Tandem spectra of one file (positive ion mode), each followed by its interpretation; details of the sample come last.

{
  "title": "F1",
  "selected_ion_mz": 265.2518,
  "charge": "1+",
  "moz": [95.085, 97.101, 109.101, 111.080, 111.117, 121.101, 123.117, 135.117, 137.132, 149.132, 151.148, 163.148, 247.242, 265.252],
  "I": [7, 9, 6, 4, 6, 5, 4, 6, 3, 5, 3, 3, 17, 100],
  "ann": ["C7H11+", "C7H13+", "C8H13+", "C7H11O+", "C8H15+", "C9H13+", "C9H15+", "C10H15+", "C10H17+", "C11H17+", "C11H19+", "C12H19+", "C18H31+ (loss of H2O)", "precursor"]
}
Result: The ion is C18H33O+. Confidence 1.00. Eluted at 2480 s.

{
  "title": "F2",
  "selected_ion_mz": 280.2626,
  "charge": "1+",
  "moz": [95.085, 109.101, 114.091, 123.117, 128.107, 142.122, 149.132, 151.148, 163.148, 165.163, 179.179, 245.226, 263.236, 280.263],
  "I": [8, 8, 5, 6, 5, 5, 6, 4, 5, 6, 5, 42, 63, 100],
  "ann": ["C7H11+", "C8H13+", "C6H12NO+", "C9H15+", "C7H14NO+", "C8H16NO+", "C11H17+", "C11H19+", "C12H19+", "C12H21+", "C13H23+", "C18H29+ (loss of H2O + NH3)", "C18H31O+ (loss of NH3)", "precursor"]
}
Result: The ion is C18H34NO+. Likely class: Fatty Acyls. Confidence 1.00. Eluted at 2579 s.

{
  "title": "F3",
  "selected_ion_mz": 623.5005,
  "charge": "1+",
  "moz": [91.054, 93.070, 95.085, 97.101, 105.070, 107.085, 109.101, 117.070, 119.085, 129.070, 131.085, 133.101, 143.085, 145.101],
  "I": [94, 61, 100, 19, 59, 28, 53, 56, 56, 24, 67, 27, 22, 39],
  "ann": ["C7H7+", "C7H9+", "C7H11+", "C7H13+", "C8H9+", "C8H11+", "C8H13+", "C9H9+", "C9H11+", "C10H9+", "C10H11+", "C10H13+", "C11H11+", "C11H13+"]
}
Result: C41H67O4+; most likely C41H68O5 as [M+H-H2O]+. No structure assigned. Confidence 0.96. Eluted at 2597 s.

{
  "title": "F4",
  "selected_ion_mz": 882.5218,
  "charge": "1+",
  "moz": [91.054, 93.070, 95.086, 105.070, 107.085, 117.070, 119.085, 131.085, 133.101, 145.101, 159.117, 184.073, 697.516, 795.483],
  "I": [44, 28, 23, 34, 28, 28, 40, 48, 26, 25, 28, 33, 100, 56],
  "ann": ["C7H7+", "C7H9+", "C7H11+", "C8H9+", "C8H11+", "C9H9+", "C9H11+", "C10H11+", "C10H13+", "C11H13+", "C12H15+", "", "", ""]
}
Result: Level 3: PS 44:11 | C50H76NO10P | [M+H]+. Only the total of carbons and double bonds is known. Eluted at 2516 s.

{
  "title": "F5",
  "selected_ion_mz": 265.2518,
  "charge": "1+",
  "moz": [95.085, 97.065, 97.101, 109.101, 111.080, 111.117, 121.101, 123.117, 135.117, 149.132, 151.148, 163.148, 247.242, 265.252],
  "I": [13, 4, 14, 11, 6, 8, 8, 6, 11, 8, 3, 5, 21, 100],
  "ann": ["C7H11+", "C6H9O+", "C7H13+", "C8H13+", "C7H11O+", "C8H15+", "C9H13+", "C9H15+", "C10H15+", "C11H17+", "C11H19+", "C12H19+", "C18H31+ (loss of H2O)", "precursor"]
}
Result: The ion is C18H33O+. Confidence 1.00. Eluted at 2411 s.

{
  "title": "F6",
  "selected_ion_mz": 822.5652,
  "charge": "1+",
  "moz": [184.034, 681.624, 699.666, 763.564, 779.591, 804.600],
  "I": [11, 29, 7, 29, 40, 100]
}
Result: Unknown. Eluted at 2348 s.

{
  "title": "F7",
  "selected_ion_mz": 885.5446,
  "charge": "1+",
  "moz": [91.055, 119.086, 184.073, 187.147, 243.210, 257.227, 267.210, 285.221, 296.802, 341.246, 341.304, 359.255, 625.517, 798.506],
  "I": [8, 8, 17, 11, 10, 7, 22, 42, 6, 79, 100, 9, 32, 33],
  "ann": ["C7H7+", "C9H11+", "C9H12O4+•", "", "C18H27+", "C19H29+", "C20H27+", "C20H29O+", "", "C23H33O2+", "C21H41O3+", "", "", ""]
}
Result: C47H82O13P+; most likely C47H81O13P as [M+H]+. No structure assigned. Confidence 0.98. Eluted at 2443 s.

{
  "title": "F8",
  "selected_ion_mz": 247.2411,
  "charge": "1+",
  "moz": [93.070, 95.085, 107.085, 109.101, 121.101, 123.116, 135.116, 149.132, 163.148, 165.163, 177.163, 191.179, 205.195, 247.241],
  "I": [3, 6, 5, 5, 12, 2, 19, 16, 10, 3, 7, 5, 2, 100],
  "ann": ["C7H9+", "C7H11+", "C8H11+", "C8H13+", "C9H13+", "C9H15+", "C10H15+", "C11H17+ (loss of C7H14)", "C12H19+ (loss of C6H12)", "C12H21+ (loss of C6H10)", "C13H21+ (loss of C5H10)", "C14H23+ (loss of C4H8)", "C15H25+ (loss of C3H6)", "precursor"]
}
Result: The ion is C18H31+. Confidence 1.00. Eluted at 2528 s.

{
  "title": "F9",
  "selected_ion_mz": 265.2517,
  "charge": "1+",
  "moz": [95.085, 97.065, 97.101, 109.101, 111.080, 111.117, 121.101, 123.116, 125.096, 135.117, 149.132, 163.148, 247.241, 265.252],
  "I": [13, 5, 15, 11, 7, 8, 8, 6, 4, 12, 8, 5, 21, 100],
  "ann": ["C7H11+", "C6H9O+", "C7H13+", "C8H13+", "C7H11O+", "C8H15+", "C9H13+", "C9H15+", "C8H13O+", "C10H15+", "C11H17+", "C12H19+", "C18H31+ (loss of H2O)", "precursor"]
}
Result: The ion is C18H33O+. Confidence 1.00. Eluted at 2345 s.

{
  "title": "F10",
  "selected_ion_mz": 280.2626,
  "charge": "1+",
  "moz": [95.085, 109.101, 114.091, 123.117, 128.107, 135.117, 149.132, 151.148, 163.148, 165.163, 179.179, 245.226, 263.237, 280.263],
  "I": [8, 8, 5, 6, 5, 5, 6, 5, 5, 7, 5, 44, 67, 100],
  "ann": ["C7H11+", "C8H13+", "C6H12NO+", "C9H15+", "C7H14NO+", "C10H15+", "C11H17+", "C11H19+", "C12H19+", "C12H21+", "C13H23+", "C18H29+ (loss of H2O + NH3)", "C18H31O+ (loss of NH3)", "precursor"]
}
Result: The ion is C18H34NO+. Confidence 1.00. Eluted at 2515 s.

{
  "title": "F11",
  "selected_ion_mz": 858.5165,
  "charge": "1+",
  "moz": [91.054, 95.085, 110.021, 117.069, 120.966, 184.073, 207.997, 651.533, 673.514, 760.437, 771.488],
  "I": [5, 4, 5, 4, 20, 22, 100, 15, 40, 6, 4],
  "ann": ["C7H7+", "C7H11+", "C3H5NNaO2+", "C9H9+", "", "", "C3H8NNaO6P+", "", "", "", ""]
}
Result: C46H78NNaO10P+; most likely C46H78NO10P as [M+Na]+. No structure assigned. Confidence 0.96. Eluted at 2331 s.

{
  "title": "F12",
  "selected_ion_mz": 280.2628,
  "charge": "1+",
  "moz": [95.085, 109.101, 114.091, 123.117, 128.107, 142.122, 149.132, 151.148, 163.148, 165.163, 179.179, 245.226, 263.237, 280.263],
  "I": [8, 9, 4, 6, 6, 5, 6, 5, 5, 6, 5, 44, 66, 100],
  "ann": ["C7H11+", "C8H13+", "C6H12NO+", "C9H15+", "C7H14NO+", "C8H16NO+", "C11H17+", "C11H19+", "C12H19+", "C12H21+", "C13H23+", "C18H29+ (loss of H2O + NH3)", "C18H31O+ (loss of NH3)", "precursor"]
}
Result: The ion is C18H34NO+. Likely class: Fatty Acyls. Confidence 1.00. Eluted at 2321 s.

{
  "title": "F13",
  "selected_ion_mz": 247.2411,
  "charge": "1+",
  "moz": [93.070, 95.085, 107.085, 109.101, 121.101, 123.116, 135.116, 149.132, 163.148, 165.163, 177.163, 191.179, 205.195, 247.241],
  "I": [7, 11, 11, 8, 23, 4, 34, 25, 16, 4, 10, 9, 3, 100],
  "ann": ["C7H9+", "C7H11+", "C8H11+", "C8H13+", "C9H13+", "C9H15+", "C10H15+", "C11H17+ (loss of C7H14)", "C12H19+ (loss of C6H12)", "C12H21+ (loss of C6H10)", "C13H21+ (loss of C5H10)", "C14H23+ (loss of C4H8)", "C15H25+ (loss of C3H6)", "precursor"]
}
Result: The ion is C18H31+. Confidence 1.00. Eluted at 2329 s.

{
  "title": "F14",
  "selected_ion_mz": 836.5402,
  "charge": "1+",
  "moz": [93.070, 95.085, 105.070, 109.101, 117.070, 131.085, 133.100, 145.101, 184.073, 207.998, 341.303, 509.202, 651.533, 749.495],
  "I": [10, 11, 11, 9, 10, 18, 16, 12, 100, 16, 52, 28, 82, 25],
  "ann": ["C7H9+", "C7H11+", "C8H9+", "C8H13+", "C9H9+", "C10H11+", "C10H13+", "C11H13+", "", "", "C21H41O3+", "", "", ""]
}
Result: Level 3: PS 40:6 | C46H78NO10P | [M+H]+. Only the total of carbons and double bonds is known. Eluted at 2283 s.

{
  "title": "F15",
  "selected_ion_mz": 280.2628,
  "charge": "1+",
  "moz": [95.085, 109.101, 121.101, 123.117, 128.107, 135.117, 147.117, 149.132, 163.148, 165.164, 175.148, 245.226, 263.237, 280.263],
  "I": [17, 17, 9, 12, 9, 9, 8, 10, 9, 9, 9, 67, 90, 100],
  "ann": ["C7H11+", "C8H13+", "C9H13+", "C9H15+", "C7H14NO+", "C10H15+", "C11H15+", "C11H17+", "C12H19+", "C12H21+", "", "C18H29+ (loss of H2O + NH3)", "C18H31O+ (loss of NH3)", "precursor"]
}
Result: The ion is C18H34NO+. Confidence 1.00. Eluted at 2261 s.

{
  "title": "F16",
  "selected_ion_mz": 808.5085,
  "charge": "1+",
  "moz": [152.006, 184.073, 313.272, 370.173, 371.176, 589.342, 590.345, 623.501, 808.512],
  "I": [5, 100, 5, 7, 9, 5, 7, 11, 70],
  "ann": ["", "C5H15NO4P+", "C19H37O3+", "", "C22H28O3P+", "", "C29H53NO9P+", "", "precursor"]
}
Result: C44H75NO10P+; most likely C44H74NO10P as [M+H]+. No structure assigned. Confidence 0.93. Eluted at 2636 s.

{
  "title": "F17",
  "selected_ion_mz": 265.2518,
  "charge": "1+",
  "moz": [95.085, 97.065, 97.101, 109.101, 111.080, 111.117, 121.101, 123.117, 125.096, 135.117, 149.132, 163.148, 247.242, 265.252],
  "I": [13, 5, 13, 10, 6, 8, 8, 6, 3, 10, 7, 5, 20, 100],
  "ann": ["C7H11+", "C6H9O+", "C7H13+", "C8H13+", "C7H11O+", "C8H15+", "C9H13+", "C9H15+", "C8H13O+", "C10H15+", "C11H17+", "C12H19+", "C18H31+ (loss of H2O)", "precursor"]
}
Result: The ion is C18H33O+. Likely class: Fatty Acyls. Confidence 1.00. Eluted at 2284 s.

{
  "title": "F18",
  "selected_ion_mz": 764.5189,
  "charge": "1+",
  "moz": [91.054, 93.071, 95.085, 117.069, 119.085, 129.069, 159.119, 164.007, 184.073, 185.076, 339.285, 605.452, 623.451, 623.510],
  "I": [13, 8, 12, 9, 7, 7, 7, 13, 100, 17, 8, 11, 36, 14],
  "ann": ["C7H7+", "", "C7H11+", "C9H9+", "C9H11+", "C10H9+", "", "", "C5H15NO4P+", "", "", "C33H66O7P+", "", ""]
}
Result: The ion is C43H75NO8P+. Likely class: Glycerophospholipids. Confidence 1.00. Eluted at 2348 s.

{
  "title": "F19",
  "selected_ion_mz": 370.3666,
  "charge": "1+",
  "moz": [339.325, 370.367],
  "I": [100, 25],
  "ann": ["C22H43O2+ (loss of CH5N)", "precursor"]
}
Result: Tentative composition C23H48NO2+. Confidence 0.79. Eluted at 2340 s.

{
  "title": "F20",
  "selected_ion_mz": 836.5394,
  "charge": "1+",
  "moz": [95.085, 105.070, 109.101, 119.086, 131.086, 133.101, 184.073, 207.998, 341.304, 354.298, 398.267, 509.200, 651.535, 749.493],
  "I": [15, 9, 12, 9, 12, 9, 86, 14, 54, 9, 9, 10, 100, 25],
  "ann": ["C7H11+", "C8H9+", "C8H13+", "C9H11+", "C10H11+", "C10H13+", "", "", "C21H41O3+", "C21H40NO3+", "", "", "C43H71O4+", ""]
}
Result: Level 3: PS 40:6 | C46H78NO10P | [M+H]+. Eluted at 2343 s.

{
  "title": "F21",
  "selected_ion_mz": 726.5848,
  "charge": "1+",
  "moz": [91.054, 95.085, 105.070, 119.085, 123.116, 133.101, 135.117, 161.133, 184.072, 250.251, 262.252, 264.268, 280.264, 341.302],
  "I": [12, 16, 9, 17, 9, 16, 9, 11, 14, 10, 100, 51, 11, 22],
  "ann": ["C7H7+", "C7H11+", "C8H9+", "C9H11+", "C9H15+", "C10H13+", "C10H15+", "C12H17+", "", "", "C18H32N+", "C18H34N+", "C18H34NO+", ""]
}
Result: hexosylceramide; HexCer 36:2;O2; C42H79NO8; [M+H]+. Eluted at 2583 s.

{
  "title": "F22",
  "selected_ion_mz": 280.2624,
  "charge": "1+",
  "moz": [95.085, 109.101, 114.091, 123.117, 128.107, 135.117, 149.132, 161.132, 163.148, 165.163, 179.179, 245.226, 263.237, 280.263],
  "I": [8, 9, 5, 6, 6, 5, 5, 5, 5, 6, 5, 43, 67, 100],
  "ann": ["C7H11+", "C8H13+", "C6H12NO+", "C9H15+", "C7H14NO+", "C10H15+", "C11H17+", "", "C12H19+", "C12H21+", "C13H23+", "C18H29+ (loss of H2O + NH3)", "C18H31O+ (loss of NH3)", "precursor"]
}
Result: The ion is C18H34NO+. Confidence 1.00. Eluted at 2711 s.

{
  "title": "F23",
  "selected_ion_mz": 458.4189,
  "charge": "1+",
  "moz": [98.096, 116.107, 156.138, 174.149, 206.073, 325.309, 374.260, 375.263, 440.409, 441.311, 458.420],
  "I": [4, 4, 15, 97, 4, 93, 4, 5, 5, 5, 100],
  "ann": ["C6H12N+", "C6H14NO+", "C9H18NO+", "C9H20NO2+", "", "C21H41O2+", "", "", "C27H54NO3+ (loss of H2O)", "", "precursor"]
}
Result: C27H56NO4+; most likely C27H55NO4 as [M+H]+. No structure assigned. Confidence 0.94. Eluted at 2421 s.
Ranked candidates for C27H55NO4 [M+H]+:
  0.10 CCCCCCCCCCCCCCCCCC(=O)OC(C)CN(CC(C)O)CC(C)O (in silico)
  0.90 other

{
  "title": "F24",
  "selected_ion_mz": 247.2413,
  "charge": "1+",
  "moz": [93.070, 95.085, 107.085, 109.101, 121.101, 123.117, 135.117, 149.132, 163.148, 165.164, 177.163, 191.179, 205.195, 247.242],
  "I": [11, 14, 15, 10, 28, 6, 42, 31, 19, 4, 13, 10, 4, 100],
  "ann": ["C7H9+", "C7H11+", "C8H11+", "C8H13+", "C9H13+", "C9H15+", "C10H15+", "C11H17+ (loss of C7H14)", "C12H19+ (loss of C6H12)", "C12H21+ (loss of C6H10)", "C13H21+ (loss of C5H10)", "C14H23+ (loss of C4H8)", "C15H25+ (loss of C3H6)", "precursor"]
}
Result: The ion is C18H31+. Confidence 1.00. Eluted at 2398 s.

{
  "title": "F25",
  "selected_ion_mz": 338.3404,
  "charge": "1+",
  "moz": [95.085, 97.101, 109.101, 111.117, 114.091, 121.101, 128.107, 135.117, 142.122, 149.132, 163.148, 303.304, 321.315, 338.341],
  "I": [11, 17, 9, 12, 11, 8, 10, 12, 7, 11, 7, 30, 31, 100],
  "ann": ["", "C7H13+", "C8H13+", "C8H15+", "C6H12NO+", "C9H13+", "C7H14NO+", "C10H15+", "C8H16NO+", "C11H17+", "C12H19+", "C22H39+ (loss of H2O + NH3)", "C22H41O+ (loss of NH3)", "precursor"]
}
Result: Lipid FA 22:1 amide (C22H43NO, [M+H]+), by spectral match. Eluted at 2307 s.

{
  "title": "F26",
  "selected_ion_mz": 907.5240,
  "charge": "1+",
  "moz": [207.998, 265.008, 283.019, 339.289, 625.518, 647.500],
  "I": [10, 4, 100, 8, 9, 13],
  "ann": ["", "C6H11NaO8P+", "C6H13NaO9P+", "C21H39O3+", "C41H69O4+", ""]
}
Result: C47H81NaO13P+; most likely C47H81O13P as [M+Na]+. No structure assigned. Confidence 0.97. Eluted at 2670 s.

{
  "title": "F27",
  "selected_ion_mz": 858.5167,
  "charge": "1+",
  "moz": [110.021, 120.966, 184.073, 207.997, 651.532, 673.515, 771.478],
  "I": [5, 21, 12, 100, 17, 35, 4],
  "ann": ["C3H5NNaO2+", "", "", "C3H8NNaO6P+", "", "", ""]
}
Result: C46H78NNaO10P+; most likely C46H78NO10P as [M+Na]+. No structure assigned. Confidence 0.97. Eluted at 2417 s.

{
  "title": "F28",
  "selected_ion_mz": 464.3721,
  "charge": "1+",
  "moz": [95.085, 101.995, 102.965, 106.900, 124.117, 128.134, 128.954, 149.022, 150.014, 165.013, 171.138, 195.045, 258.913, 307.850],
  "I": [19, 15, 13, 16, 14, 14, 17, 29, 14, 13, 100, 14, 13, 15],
  "ann": ["C7H11+", "", "", "", "", "", "", "C8H5O3+", "", "", "C10H19O2+", "", "", ""]
}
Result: The ion is C28H50NO4+. Confidence 0.92. Eluted at 2391 s.

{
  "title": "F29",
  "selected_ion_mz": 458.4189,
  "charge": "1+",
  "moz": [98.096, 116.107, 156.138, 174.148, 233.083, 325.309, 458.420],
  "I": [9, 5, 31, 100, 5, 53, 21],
  "ann": ["C6H12N+", "C6H14NO+", "C9H18NO+", "C9H20NO2+", "", "C21H41O2+", "precursor"]
}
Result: C27H56NO4+; most likely C27H55NO4 as [M+H]+. No structure assigned. Confidence 0.94. Eluted at 2486 s.
Ranked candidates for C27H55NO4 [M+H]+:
  0.10 CCCCCCCCCCCCCCCCCC(=O)OC(C)CN(CC(C)O)CC(C)O (in silico)
  0.90 other

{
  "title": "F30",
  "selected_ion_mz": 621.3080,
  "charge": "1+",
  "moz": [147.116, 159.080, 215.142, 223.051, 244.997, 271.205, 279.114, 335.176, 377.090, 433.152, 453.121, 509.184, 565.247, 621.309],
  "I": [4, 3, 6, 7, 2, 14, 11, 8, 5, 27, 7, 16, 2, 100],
  "ann": ["C11H15+", "C11H11O+", "C15H19O+", "C11H12O3P+", "C5H11O7P2+", "C19H27O+", "C15H20O3P+", "C19H28O3P+", "C15H23O7P2+", "C19H31O7P2+", "C21H27O7P2+", "C25H35O7P2+", "C29H43O7P2+ (loss of C4H8)", "precursor"]
}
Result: C33H51O7P2+; most likely C33H50O7P2 as [M+H]+. No structure assigned. Confidence 0.96. Eluted at 2367 s.
Ranked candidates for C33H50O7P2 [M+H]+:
  0.30 CC(C)(C)c1ccc(OP2OCC3(CO2)COP(=O)(Oc2ccc(C(C)(C)C)cc2C(C)(C)C)OC3)c(C(C)(C)C)c1
  0.04 CC(C)(C)c1ccc(OP2(=O)OCC3(CO2)COP(=O)(c2ccc(C(C)(C)C)cc2C(C)(C)C)OC3)c(C(C)(C)C)c1 (in silico)
  0.66 other

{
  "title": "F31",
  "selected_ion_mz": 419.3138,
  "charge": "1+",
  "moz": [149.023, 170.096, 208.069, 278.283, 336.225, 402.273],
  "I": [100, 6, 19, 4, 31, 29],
  "ann": ["C8H5O3+", "", "", "", "", ""]
}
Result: C26H43O4+; most likely C26H42O4 as [M+H]+. No structure assigned. Confidence 0.97. Eluted at 2300 s.
Ranked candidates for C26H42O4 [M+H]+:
  0.30 Diisononyl phthalate, CC(C)CCCCCCOC(=O)c1ccccc1C(=O)OCCCCCCC(C)C
  0.07 Octyl decyl phthalate, CCCCCCCCCCOC(=O)c1ccccc1C(=O)OCCCCCCCC
  0.06 2-(16-methylheptadecoxycarbonyl)benzoic acid, CC(C)CCCCCCCCCCCCCCCOC(=O)c1ccccc1C(=O)O
  0.05 2-octadecoxycarbonylbenzoic acid, CCCCCCCCCCCCCCCCCCOC(=O)c1ccccc1C(=O)O
  0.04 Di(2-nonyl) phthalate, CCCCCCCC(C)OC(=O)c1ccccc1C(=O)OC(C)CCCCCCC
  0.48 other

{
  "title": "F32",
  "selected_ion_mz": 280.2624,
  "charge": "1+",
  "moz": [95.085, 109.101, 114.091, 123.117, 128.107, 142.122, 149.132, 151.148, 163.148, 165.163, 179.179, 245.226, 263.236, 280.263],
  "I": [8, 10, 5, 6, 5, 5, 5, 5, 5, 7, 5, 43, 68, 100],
  "ann": ["C7H11+", "C8H13+", "C6H12NO+", "C9H15+", "C7H14NO+", "C8H16NO+", "C11H17+", "C11H19+", "C12H19+", "C12H21+", "C13H23+", "C18H29+ (loss of H2O + NH3)", "C18H31O+ (loss of NH3)", "precursor"]
}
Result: The ion is C18H34NO+. Likely class: Fatty Acyls. Confidence 1.00. Eluted at 2642 s.

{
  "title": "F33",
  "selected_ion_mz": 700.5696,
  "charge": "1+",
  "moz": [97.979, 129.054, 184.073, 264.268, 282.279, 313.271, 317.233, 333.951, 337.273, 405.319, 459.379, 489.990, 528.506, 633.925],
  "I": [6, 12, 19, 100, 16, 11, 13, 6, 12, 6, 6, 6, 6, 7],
  "ann": ["", "C6H9O3+", "", "C18H34N+", "C18H36NO+", "", "C20H31NO2+•", "", "C21H37O3+", "C22H45O6+", "", "", "", ""]
}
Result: Level 3: HexCer 18:1;O2/16:0 | C40H77NO8 | [M+H]+. Double-bond positions are not determined. Eluted at 2483 s.

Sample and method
Organism: Mus musculus
MS platform: LTQ Orbitrap Velos
Time: 6 days
Strain: C57BL/6J
Method: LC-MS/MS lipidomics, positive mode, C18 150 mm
Extract: MPLEx chloroform/methanol, lipid phase
Treatment: mock (PBS)
Material: brain cortex
Project: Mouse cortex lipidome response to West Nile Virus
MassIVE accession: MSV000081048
